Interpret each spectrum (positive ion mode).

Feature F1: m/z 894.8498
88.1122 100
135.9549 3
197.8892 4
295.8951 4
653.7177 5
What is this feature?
Ion formula C56H112NO6+; adduct and structure open. Likely class: Glycerolipids. (p = 0.96).

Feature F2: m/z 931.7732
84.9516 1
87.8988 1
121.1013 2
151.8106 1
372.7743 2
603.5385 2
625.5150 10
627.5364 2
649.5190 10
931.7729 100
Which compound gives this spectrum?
Tentative composition C59H104NaO6+.
Peaks:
  121.1013 C9H13+
  625.5150 C39H70NaO4+
  627.5364 C41H71O4+
  931.7729 C59H104NaO6+ precursor

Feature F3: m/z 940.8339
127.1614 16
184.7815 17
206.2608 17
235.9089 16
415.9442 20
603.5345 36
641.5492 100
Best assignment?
Lipid: TG 57:5 (C60H106O6, [M+NH4]+). Sum composition; the individual chains are not resolved.
Peaks:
  603.5345 C39H71O4+
  641.5492 C42H73O4+

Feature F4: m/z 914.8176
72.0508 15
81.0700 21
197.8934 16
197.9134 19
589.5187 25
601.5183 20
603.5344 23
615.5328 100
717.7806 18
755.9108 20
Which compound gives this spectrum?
Level 3: TG 55:4 | C58H104O6 | [M+NH4]+. Sum composition; the individual chains are not resolved.
Peaks:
  81.0700 C6H9+
  589.5187 C38H69O4+
  601.5183 C39H69O4+
  603.5344 C39H71O4+
  615.5328 C40H71O4+

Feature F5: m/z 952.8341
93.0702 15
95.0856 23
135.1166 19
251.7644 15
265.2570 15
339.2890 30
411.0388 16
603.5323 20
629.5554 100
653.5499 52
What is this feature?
[M+NH4]+ of TG 58:6, C61H106O6 (rule-based lipid annotation). Only the total of carbons and double bonds is known.
Peaks:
  93.0702 C7H9+
  95.0856 C7H11+
  135.1166 C10H15+
  339.2890 C21H39O3+
  653.5499 C43H73O4+

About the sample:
Species: Homo sapiens
Acquired on: Thermo Q Exactive Orbitrap
Material: LNCaP AI cells
Extract: butanol-methanol (1:1)
Strain: LNCaP AI
Method: positive polarity, reversed-phase C18
Run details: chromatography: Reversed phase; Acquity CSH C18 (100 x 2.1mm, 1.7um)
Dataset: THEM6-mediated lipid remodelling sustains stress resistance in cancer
